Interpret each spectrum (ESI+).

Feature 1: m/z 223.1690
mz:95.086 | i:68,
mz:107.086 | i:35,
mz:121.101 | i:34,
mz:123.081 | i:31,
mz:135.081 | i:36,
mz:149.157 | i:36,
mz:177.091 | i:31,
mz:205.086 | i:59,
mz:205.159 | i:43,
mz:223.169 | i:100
The ion is C14H23O2+. Eluted at 0.4 min. CE 25.
Fragment ions: 95.086: C7H11+ (C7H12O2 lost); 107.086: C8H11+ (C6H12O2 lost); 121.101: C9H13+ (C5H10O2 lost); 123.081: C8H11O+ (C6H12O lost); 135.081: C9H11O+ (C5H12O lost); 205.159: C14H21O+ (H2O lost); 223.169: C14H23O2+ (precursor)
Candidates for C14H22O2 [M+H]+, with the chance of each: 27% CC1CCC(=O)C2(O)CCC3C(C12)C3(C)C; 12% CC(C)C1CCC(C)C2(O)CCC(=O)C=C12; 6% C=CC1(C)CC=C(C2(O)CCC(C)C2C)O1; 55% something else

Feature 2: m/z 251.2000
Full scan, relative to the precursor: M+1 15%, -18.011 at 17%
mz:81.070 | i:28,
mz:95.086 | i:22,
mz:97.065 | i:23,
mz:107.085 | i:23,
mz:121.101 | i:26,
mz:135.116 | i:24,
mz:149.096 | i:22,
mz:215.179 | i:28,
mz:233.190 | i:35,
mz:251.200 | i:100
The ion is C16H27O2+. Eluted at 0.3 min. CE 25.
Fragment ions: 81.070: C6H9+ (C10H18O2 lost); 95.086: C7H11+ (C9H16O2 lost); 97.065: C6H9O+ (C10H18O lost); 107.085: C8H11+ (C8H16O2 lost); 121.101: C9H13+ (C7H14O2 lost); 135.116: C10H15+ (C6H12O2 lost); 149.096: C10H13O+ (C6H14O lost); 233.190: C16H25O+ (H2O lost); 251.200: C16H27O2+ (precursor)

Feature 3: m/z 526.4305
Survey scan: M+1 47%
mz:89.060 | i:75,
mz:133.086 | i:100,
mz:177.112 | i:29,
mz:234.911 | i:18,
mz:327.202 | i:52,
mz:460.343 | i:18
Likely formula C27H56O8 ([M+NH4]+, ion C27H60NO8+). Likely class: Organooxygen compounds. Eluted at 0.5 min. CE 25.
Fragment ions: 327.202: C14H31O8+ (C13H29N lost)
Candidates for C27H56O8 [M+NH4]+, with the chance of each: 19% CCCCCCCCCCCCCOCCOCCOCCOCCOCCOCCOCCO; 10% CCCCCCCCCCCC(C)OCCOCCOCCOCCOCCOCCOCCO (in silico); 71% something else

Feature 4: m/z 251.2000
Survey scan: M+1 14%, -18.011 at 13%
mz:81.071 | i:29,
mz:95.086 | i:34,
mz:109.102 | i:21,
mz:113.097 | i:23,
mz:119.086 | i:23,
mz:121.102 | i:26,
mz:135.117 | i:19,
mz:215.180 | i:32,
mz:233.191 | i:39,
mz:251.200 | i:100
The ion is C16H27O2+. Eluted at 0.6 min. CE 25.
Fragment ions: 81.071: C6H9+ (C10H18O2 lost); 95.086: C7H11+ (C9H16O2 lost); 109.102: C8H13+ (C8H14O2 lost); 113.097: C7H13O+ (C9H14O lost); 119.086: C9H11+ (C7H16O2 lost); 121.102: C9H13+ (C7H14O2 lost); 135.117: C10H15+ (C6H12O2 lost); 215.180: C16H23+ (2 H2O lost); 233.191: C16H25O+ (H2O lost); 251.200: C16H27O2+ (precursor)

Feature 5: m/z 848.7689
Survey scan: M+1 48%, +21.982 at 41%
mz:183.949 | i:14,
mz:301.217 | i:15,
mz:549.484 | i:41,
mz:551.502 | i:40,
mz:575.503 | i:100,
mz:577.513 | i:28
Lipid: TG 50:2 (C53H98O6, [M+NH4]+). Eluted at 0.5 min. CE 25.
Fragment ions: 301.217: C20H29O2+; 551.502: C35H67O4+; 575.503: C37H67O4+

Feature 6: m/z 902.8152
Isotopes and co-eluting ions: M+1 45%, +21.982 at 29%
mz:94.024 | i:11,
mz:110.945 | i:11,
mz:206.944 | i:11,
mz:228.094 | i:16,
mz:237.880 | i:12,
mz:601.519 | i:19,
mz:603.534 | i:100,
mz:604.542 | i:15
Level 3: TG 54:3 | C57H104O6 | [M+NH4]+. Eluted at 0.5 min. CE 25.
Fragment ions: 601.519: C39H69O4+; 603.534: C39H71O4+; 604.542: C39H72O4+•

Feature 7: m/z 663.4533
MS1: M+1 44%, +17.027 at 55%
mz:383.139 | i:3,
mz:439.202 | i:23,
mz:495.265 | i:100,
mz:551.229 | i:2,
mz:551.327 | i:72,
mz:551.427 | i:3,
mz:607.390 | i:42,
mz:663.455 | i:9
[M+H]+ of Tris(2,4-di-tert-butylphenyl)phosphate (C42H63O4P); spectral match. CC(C)(C)c1ccc(OP(=O)(Oc2ccc(C(C)(C)C)cc2C(C)(C)C)Oc2ccc(C(C)(C)C)cc2C(C)(C)C)c(C(C)(C)C)c1. Belongs to Organic acids and derivatives > Organic phosphoric acids and derivatives. Eluted at 0.6 min. CE 25.
Fragment ions: 495.265: C30H40O4P+ (C12H24 lost); 551.327: C34H48O4P+ (C8H16 lost); 607.390: C38H56O4P+ (C4H8 lost); 663.455: C42H64O4P+ (precursor)

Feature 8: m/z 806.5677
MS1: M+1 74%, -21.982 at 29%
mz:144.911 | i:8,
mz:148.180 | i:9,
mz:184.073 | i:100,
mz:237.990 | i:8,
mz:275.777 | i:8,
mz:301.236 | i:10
[M+H]+ of PC 38:6, C46H80NO8P (rule-based lipid annotation). Eluted at 0.7 min. CE 25.
Fragment ions: 184.073: C5H15NO4P+; 237.990: C9H5NO5P+

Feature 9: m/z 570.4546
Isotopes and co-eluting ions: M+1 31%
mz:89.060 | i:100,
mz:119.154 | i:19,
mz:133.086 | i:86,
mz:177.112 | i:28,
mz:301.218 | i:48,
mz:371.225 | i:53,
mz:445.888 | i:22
Likely formula C29H60O9 ([M+NH4]+, ion C29H64NO9+). Likely class: Organooxygen compounds. Eluted at 0.3 min. CE 25.
Fragment ions: 89.060: C4H9O2+; 133.086: C6H13O3+; 177.112: C8H17O4+; 301.218: C20H29O2+
Candidates for C29H60O9 [M+NH4]+, with the chance of each: 26% CCCCCCCCCCCC(C)OCCOCCOCCOCCOCCOCCOCCOCCO; 14% CCCCCCCCCCCCCOCCOCCOCCOCCOCCOCCOCCOCCO; 4% CCCCCCCCCCC(CC)OCCOCCOCCOCCOCCOCCOCCOCCO (in silico); 3% CCCCCCC(CCCCCC)OCCOCCOCCOCCOCCOCCOCCOCCO (in silico); 53% something else

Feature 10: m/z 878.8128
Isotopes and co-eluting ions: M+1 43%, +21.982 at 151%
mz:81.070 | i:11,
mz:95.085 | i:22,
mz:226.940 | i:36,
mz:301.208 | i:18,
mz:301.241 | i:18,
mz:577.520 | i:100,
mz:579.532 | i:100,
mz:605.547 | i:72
triacylglycerol; TG 52:1; C55H104O6; [M+NH4]+. Eluted at 0.7 min. CE 25.
Fragment ions: 81.070: C6H9+; 95.085: C7H11+; 301.241: C20H31NO+•; 577.520: C37H69O4+

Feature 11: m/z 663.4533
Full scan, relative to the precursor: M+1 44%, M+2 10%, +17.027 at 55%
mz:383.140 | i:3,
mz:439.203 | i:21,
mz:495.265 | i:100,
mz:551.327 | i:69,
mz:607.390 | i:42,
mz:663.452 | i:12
[M+H]+ of Tris(2,4-di-tert-butylphenyl)phosphate (C42H63O4P); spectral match. CC(C)(C)c1ccc(OP(=O)(Oc2ccc(C(C)(C)C)cc2C(C)(C)C)Oc2ccc(C(C)(C)C)cc2C(C)(C)C)c(C(C)(C)C)c1. (Organic acids and derivatives > Organic phosphoric acids and derivatives). Eluted at 0.3 min. CE 25.
Fragment ions: 383.140: C22H24O4P+; 439.203: C26H32O4P+; 495.265: C30H40O4P+ (C12H24 lost); 551.327: C34H48O4P+ (C8H16 lost); 607.390: C38H56O4P+ (C4H8 lost); 663.452: C42H64O4P+ (precursor)

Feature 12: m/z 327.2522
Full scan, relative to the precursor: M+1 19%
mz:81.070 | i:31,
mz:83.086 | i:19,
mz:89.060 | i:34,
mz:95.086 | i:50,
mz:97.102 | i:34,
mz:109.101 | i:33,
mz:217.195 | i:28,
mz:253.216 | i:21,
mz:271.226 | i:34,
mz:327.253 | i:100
The ion is C19H35O4+. Eluted at 0.4 min. CE 25.
Fragment ions: 81.070: C6H9+; 83.086: C6H11+; 95.086: C7H11+; 97.102: C7H13+; 109.101: C8H13+; 217.195: C16H25+ (C3H10O4 lost); 253.216: C16H29O2+ (C3H6O2 lost); 271.226: C16H31O3+ (C3H4O lost); 327.253: C19H35O4+ (precursor)

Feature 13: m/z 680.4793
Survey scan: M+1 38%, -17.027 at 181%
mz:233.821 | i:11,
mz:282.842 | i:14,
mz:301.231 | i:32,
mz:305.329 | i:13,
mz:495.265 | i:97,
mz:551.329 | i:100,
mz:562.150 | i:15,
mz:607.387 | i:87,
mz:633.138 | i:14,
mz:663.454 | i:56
The ion is C42H67NO4P+. Another ion of the same compound would help confirm this. Eluted at 0.3 min. CE 25.
Fragment ions: 495.265: C30H40O4P+ (C12H27N lost); 551.329: C34H48O4P+ (C8H19N lost); 663.454: C42H64O4P+ (NH3 lost)

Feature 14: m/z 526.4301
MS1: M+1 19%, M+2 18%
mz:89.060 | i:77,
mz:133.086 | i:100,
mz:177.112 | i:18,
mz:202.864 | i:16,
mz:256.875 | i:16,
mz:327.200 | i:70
Likely formula C27H56O8 ([M+NH4]+, ion C27H60NO8+). Likely class: Organooxygen compounds. Eluted at 0.1 min. CE 25.
Candidates for C27H56O8 [M+NH4]+, with the chance of each: 19% CCCCCCCCCCCCCOCCOCCOCCOCCOCCOCCOCCO; 10% CCCCCCCCCCCC(C)OCCOCCOCCOCCOCCOCCOCCO (in silico); 71% something else

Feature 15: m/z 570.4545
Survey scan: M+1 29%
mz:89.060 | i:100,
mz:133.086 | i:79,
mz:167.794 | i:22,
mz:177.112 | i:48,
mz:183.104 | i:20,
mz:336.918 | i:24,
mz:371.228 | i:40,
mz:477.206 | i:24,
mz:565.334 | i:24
The ion is C29H64NO9+. Likely class: Organooxygen compounds. Eluted at 0.5 min. CE 25.
Fragment ions: 89.060: C4H9O2+; 133.086: C6H13O3+; 177.112: C8H17O4+; 183.104: C13H13N+•; 371.228: C16H35O9+ (C13H29N lost)

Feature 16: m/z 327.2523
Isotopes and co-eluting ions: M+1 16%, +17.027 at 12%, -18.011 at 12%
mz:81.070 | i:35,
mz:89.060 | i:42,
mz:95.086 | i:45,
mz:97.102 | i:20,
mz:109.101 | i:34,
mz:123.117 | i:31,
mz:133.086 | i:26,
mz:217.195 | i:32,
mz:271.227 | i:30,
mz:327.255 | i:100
Ion formula probably C19H35O4+. Eluted at 0.2 min. CE 25.
Fragment ions: 81.070: C6H9+; 95.086: C7H11+; 97.102: C7H13+; 109.101: C8H13+; 123.117: C9H15+; 217.195: C16H25+ (C3H10O4 lost); 271.227: C16H31O3+ (C3H4O lost); 327.255: C19H35O4+ (precursor)

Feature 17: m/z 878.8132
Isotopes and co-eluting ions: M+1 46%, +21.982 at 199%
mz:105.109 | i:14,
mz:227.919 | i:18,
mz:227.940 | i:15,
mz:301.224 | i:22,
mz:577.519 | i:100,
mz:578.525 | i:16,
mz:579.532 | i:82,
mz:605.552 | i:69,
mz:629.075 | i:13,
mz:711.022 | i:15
The ion is C55H108NO6+. Likely class: Glycerolipids. Eluted at 0.5 min. CE 25.
Fragment ions: 577.519: C37H69O4+; 605.552: C39H73O4+

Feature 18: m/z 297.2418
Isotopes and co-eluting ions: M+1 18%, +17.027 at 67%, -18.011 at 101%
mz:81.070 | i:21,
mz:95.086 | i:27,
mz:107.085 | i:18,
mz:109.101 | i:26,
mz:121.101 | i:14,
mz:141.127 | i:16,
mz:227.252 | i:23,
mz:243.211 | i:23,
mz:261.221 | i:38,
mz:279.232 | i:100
The ion is C18H33O3+. Eluted at 0.5 min. CE 25.
Fragment ions: 81.070: C6H9+; 95.086: C7H11+; 107.085: C8H11+ (C10H22O3 lost); 109.101: C8H13+ (C10H20O3 lost); 121.101: C9H13+ (C9H20O3 lost); 141.127: C9H17O+ (C9H16O2 lost); 243.211: C18H27+ (3 H2O lost); 261.221: C18H29O+ (2 H2O lost); 279.232: C18H31O2+ (H2O lost)

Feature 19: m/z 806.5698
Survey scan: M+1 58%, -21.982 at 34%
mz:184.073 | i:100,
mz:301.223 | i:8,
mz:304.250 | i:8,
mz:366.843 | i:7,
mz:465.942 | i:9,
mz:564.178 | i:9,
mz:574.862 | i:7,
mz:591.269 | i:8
Fragments are those of a phosphatidylcholine. Mass fits PC 38:6, C46H80NO8P, as [M+H]+. Eluted at 0.6 min. CE 25.
Fragment ions: 184.073: C5H15NO4P+; 304.250: C16H34NO4+

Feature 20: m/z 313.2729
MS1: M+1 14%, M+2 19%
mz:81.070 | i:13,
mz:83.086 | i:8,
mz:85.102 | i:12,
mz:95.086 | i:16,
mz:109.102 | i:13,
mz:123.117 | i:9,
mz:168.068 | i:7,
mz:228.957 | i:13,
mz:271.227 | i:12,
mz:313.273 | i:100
The ion is C19H37O3+. Likely class: Glycerolipids. May be an in-source fragment. Eluted at 0.3 min. CE 25.
Fragment ions: 81.070: C6H9+; 83.086: C6H11+; 85.102: C6H13+; 95.086: C7H11+; 109.102: C8H13+; 123.117: C9H15+ (C10H22O3 lost); 271.227: C16H31O3+ (C3H6 lost); 313.273: C19H37O3+ (precursor)

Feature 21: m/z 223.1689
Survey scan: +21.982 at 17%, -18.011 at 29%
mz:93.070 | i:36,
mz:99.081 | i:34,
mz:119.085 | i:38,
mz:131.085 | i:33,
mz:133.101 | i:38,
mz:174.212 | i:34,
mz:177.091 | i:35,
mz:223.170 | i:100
The ion is C14H23O2+. Eluted at 0.7 min. CE 25.
Fragment ions: 93.070: C7H9+ (C7H14O2 lost); 99.081: C6H11O+ (C8H12O lost); 119.085: C9H11+ (C5H12O2 lost); 133.101: C10H13+ (C4H10O2 lost); 223.170: C14H23O2+ (precursor)
Candidates for C14H22O2 [M+H]+, with the chance of each: 16% Kobusone, CC1(C)CC2C(=O)CCC3OC3(C)CCC21; 4% C=CCCCC(C)C1CCC(CO)=CC1=O; 80% something else

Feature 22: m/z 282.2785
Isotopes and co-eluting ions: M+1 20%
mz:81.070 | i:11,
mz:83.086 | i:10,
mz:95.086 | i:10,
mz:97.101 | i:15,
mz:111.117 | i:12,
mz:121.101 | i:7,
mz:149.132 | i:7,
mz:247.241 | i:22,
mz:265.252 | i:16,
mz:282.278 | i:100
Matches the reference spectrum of FA 18:1 amide: C18H35NO, ion [M+H]+. Class: fatty acid amide. Eluted at 0.5 min. CE 25.
Fragment ions: 83.086: C6H11+ (C12H25NO lost); 95.086: C7H11+ (C11H25NO lost); 97.101: C7H13+ (C11H23NO lost); 111.117: C8H15+ (C10H21NO lost); 149.132: C11H17+ (C7H19NO lost); 265.252: C18H33O+ (NH3 lost); 282.278: C18H36NO+ (precursor)

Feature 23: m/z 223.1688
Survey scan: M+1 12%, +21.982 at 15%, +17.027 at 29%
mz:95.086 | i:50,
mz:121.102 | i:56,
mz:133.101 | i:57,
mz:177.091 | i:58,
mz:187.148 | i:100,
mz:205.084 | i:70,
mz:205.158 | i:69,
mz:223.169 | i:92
The ion is C14H23O2+. Eluted at 0.3 min. CE 25.
Fragment ions: 95.086: C7H11+ (C7H12O2 lost); 121.102: C9H13+ (C5H10O2 lost); 133.101: C10H13+ (C4H10O2 lost); 187.148: C14H19+ (2 H2O lost); 223.169: C14H23O2+ (precursor)
Candidates for C14H22O2 [M+H]+, with the chance of each: 6% 3,3,8-trimethyl-4-oxatricyclo[6.3.1.01,5]dodecan-12-one, CC1(C)CC23CCCC(C)(CCC2O1)C3=O; 6% Rishitin, C=C(C)C1CCC2=C(C1)C(C)C(O)C(O)C2; 88% something else

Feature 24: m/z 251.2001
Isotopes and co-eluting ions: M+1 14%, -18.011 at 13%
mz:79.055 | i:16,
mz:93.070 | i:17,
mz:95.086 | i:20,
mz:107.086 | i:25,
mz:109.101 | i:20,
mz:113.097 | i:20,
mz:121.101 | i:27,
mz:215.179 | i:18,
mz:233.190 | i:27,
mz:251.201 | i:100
The ion is C16H27O2+. Eluted at 0.2 min. CE 25.
Fragment ions: 79.055: C6H7+ (C10H20O2 lost); 93.070: C7H9+ (C9H18O2 lost); 95.086: C7H11+ (C9H16O2 lost); 107.086: C8H11+ (C8H16O2 lost); 109.101: C8H13+ (C8H14O2 lost); 113.097: C7H13O+ (C9H14O lost); 121.101: C9H13+ (C7H14O2 lost); 215.179: C16H23+ (2 H2O lost); 233.190: C16H25O+ (H2O lost); 251.201: C16H27O2+ (precursor)

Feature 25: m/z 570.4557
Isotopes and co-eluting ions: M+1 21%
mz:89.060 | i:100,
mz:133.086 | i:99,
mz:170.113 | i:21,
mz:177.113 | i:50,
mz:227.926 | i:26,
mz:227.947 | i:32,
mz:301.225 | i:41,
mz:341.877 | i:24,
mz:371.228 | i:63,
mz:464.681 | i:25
The ion is C29H64NO9+. Likely class: Organooxygen compounds. Eluted at 0.7 min. CE 25.
Fragment ions: 89.060: C4H9O2+; 133.086: C6H13O3+; 177.113: C8H17O4+; 371.228: C16H35O9+ (C13H29N lost)

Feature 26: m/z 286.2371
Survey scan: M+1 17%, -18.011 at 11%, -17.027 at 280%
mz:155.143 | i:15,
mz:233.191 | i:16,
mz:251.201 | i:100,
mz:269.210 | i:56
Likely formula C16H28O3 ([M+NH4]+, ion C16H32NO3+). Eluted at 0.2 min. CE 25.
Fragment ions: 155.143: C10H19O+ (C6H13NO2 lost); 233.191: C16H25O+ (2 H2O + NH3 lost); 251.201: C16H27O2+ (H2O + NH3 lost)

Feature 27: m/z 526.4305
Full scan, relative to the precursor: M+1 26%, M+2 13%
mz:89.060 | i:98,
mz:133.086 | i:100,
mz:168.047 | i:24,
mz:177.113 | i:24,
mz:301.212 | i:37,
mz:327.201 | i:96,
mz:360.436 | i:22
Likely formula C27H56O8 ([M+NH4]+, ion C27H60NO8+). Likely class: Organooxygen compounds. Eluted at 0.3 min. CE 25.
Fragment ions: 327.201: C14H31O8+ (C13H29N lost)
Candidates for C27H56O8 [M+NH4]+, with the chance of each: 19% CCCCCCCCCCCCCOCCOCCOCCOCCOCCOCCOCCO; 10% CCCCCCCCCCCC(C)OCCOCCOCCOCCOCCOCCOCCO (in silico); 71% something else

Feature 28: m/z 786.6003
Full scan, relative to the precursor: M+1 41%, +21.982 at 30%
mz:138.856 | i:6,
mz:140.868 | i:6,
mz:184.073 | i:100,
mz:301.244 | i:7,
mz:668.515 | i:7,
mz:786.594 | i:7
Lipid: PC 36:2 (C44H84NO8P, [M+H]+). Eluted at 0.7 min. CE 25.
Fragment ions: 184.073: C5H15NO4P+; 786.594: C44H85NO8P+ (precursor)

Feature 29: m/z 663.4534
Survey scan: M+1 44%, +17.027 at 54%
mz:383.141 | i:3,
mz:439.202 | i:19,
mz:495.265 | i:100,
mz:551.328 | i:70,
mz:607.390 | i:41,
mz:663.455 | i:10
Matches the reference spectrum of Tris(2,4-di-tert-butylphenyl)phosphate. Formula C42H63O4P, ion [M+H]+, structure C(C)(C)(C)c1cc(C(C)(C)C)ccc1OP(=O)(Oc1ccc(C(C)(C)C)cc1C(C)(C)C)Oc1ccc(C(C)(C)C)cc1C(C)(C)C. Belongs to Organic acids and derivatives / Organic phosphoric acids and derivatives. Eluted at 0.7 min. CE 25.
Fragment ions: 383.141: C22H24O4P+; 439.202: C26H32O4P+; 495.265: C30H40O4P+ (C12H24 lost); 551.328: C34H48O4P+ (C8H16 lost); 607.390: C38H56O4P+ (C4H8 lost); 663.455: C42H64O4P+ (precursor)

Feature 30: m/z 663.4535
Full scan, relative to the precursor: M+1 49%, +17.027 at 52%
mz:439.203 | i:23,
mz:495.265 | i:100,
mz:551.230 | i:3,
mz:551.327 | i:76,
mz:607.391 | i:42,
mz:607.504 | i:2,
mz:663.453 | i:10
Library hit: Tris(2,4-di-tert-butylphenyl)phosphate; C42H63O4P; [M+H]+; CC(C)(C)c1ccc(OP(=O)(Oc2ccc(C(C)(C)C)cc2C(C)(C)C)Oc2ccc(C(C)(C)C)cc2C(C)(C)C)c(C(C)(C)C)c1. Class: Organic phosphoric acids and derivatives. Eluted at 0.2 min. CE 25.
Fragment ions: 439.203: C26H32O4P+; 495.265: C30H40O4P+ (C12H24 lost); 551.327: C34H48O4P+ (C8H16 lost); 607.391: C38H56O4P+ (C4H8 lost); 663.453: C42H64O4P+ (precursor)

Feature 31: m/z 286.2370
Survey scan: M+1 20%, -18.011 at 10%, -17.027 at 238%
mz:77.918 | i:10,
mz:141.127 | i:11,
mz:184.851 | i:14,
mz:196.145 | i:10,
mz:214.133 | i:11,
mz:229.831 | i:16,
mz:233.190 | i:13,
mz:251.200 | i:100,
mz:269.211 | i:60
Likely formula C16H28O3 ([M+NH4]+, ion C16H32NO3+). Eluted at 0.4 min. CE 25.
Fragment ions: 141.127: C9H17O+ (C7H15NO2 lost); 233.190: C16H25O+ (2 H2O + NH3 lost); 251.200: C16H27O2+ (H2O + NH3 lost); 269.211: C16H29O3+ (NH3 lost)

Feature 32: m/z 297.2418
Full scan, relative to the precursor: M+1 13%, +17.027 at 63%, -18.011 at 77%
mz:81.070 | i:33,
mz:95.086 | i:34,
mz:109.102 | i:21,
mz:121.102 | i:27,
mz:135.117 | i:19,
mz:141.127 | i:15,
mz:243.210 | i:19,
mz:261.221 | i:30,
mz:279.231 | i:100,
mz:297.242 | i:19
The ion is C18H33O3+. Eluted at 0.4 min. CE 25.
Fragment ions: 81.070: C6H9+; 95.086: C7H11+; 109.102: C8H13+ (C10H20O3 lost); 121.102: C9H13+ (C9H20O3 lost); 135.117: C10H15+ (C8H18O3 lost); 141.127: C9H17O+ (C9H16O2 lost); 243.210: C18H27+ (3 H2O lost); 261.221: C18H29O+ (2 H2O lost); 279.231: C18H31O2+ (H2O lost); 297.242: C18H33O3+ (precursor)

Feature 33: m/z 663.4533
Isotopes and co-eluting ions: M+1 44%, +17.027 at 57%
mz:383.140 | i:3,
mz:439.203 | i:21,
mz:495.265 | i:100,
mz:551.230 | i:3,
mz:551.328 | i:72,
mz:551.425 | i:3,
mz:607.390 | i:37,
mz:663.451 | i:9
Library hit: Tris(2,4-di-tert-butylphenyl)phosphate; C42H63O4P; [M+H]+; CC(C)(C)c1ccc(OP(=O)(Oc2ccc(C(C)(C)C)cc2C(C)(C)C)Oc2ccc(C(C)(C)C)cc2C(C)(C)C)c(C(C)(C)C)c1. Compound class: Organic acids and derivatives > Organic phosphoric acids and derivatives. Eluted at 0.4 min. CE 25.
Fragment ions: 383.140: C22H24O4P+; 439.203: C26H32O4P+; 495.265: C30H40O4P+ (C12H24 lost); 551.328: C34H48O4P+ (C8H16 lost); 607.390: C38H56O4P+ (C4H8 lost); 663.451: C42H64O4P+ (precursor)

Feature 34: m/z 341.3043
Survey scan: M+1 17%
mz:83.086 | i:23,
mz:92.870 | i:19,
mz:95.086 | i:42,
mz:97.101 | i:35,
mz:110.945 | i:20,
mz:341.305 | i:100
The ion is C21H41O3+. Eluted at 0.4 min. CE 25.
Fragment ions: 83.086: C6H11+; 95.086: C7H11+; 97.101: C7H13+; 341.305: C21H41O3+ (precursor)
Candidates for C21H40O3 [M+H]+, with the chance of each: 5% Glycidyl stearate, CCCCCCCCCCCCCCCCCC(=O)OCC1CO1; 3% methyl 2-(6-tridecyloxan-2-yl)acetate, CCCCCCCCCCCCCC1CCCC(CC(=O)OC)O1; 3% [(Z)-octadec-9-enyl] 2-hydroxypropanoate, CCCCCCCCC=CCCCCCCCCOC(=O)C(C)O; 89% something else

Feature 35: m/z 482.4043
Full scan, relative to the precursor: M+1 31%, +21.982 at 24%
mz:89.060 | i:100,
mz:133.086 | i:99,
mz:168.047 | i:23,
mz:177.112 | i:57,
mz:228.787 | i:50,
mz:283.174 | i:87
Likely formula C25H52O7 ([M+NH4]+, ion C25H56NO7+). Likely class: Organooxygen compounds. Eluted at 0.4 min. CE 25.
Fragment ions: 283.174: C12H27O7+ (C13H29N lost)
Candidates for C25H52O7 [M+NH4]+, with the chance of each: 28% CCCCCCCCCCCCCOCCOCCOCCOCCOCCOCCO; 6% CCCCCCCCCCCC(C)OCCOCCOCCOCCOCCOCCO (in silico); 66% something else

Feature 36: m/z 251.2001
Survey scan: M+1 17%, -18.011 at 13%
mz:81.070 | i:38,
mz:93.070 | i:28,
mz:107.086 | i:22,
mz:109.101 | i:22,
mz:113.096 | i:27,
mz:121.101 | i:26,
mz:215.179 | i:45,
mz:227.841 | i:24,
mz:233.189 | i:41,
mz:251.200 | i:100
The ion is C16H27O2+. Eluted at 0.5 min. CE 25.
Fragment ions: 81.070: C6H9+ (C10H18O2 lost); 93.070: C7H9+ (C9H18O2 lost); 107.086: C8H11+ (C8H16O2 lost); 109.101: C8H13+ (C8H14O2 lost); 113.096: C7H13O+ (C9H14O lost); 121.101: C9H13+ (C7H14O2 lost); 215.179: C16H23+ (2 H2O lost); 251.200: C16H27O2+ (precursor)
Candidates for C16H26O2 [M+H]+, with the chance of each: 10% Sclareolide, CC1(C)CCCC2(C)C1CCC1(C)OC(=O)CC12; 90% something else

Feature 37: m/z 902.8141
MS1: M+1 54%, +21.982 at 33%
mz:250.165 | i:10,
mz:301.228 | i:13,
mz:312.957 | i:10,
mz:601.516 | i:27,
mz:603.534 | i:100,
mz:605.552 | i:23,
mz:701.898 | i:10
Lipid: TG 54:3 (C57H104O6, [M+NH4]+). Eluted at 0.7 min. CE 25.
Fragment ions: 250.165: C11H24NO5+; 603.534: C39H71O4+; 605.552: C39H73O4+

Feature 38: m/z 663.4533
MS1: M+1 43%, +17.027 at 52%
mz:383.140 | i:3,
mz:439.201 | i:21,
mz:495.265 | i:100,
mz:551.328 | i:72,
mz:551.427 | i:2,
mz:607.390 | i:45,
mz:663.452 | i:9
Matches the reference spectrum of Tris(2,4-di-tert-butylphenyl)phosphate. Formula C42H63O4P, ion [M+H]+, structure CC(C)(C)c1ccc(OP(=O)(Oc2ccc(C(C)(C)C)cc2C(C)(C)C)Oc2ccc(C(C)(C)C)cc2C(C)(C)C)c(C(C)(C)C)c1. Class: Organic acids and derivatives / Organic phosphoric acids and derivatives. Eluted at 0.5 min. CE 25.
Fragment ions: 383.140: C22H24O4P+; 495.265: C30H40O4P+ (C12H24 lost); 551.328: C34H48O4P+ (C8H16 lost); 607.390: C38H56O4P+ (C4H8 lost); 663.452: C42H64O4P+ (precursor)

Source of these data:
Acquired on: Thermo Q Exactive Plus Orbitrap
Method: positive mode, reversed phase C18
Run type: pooled QC
Sample: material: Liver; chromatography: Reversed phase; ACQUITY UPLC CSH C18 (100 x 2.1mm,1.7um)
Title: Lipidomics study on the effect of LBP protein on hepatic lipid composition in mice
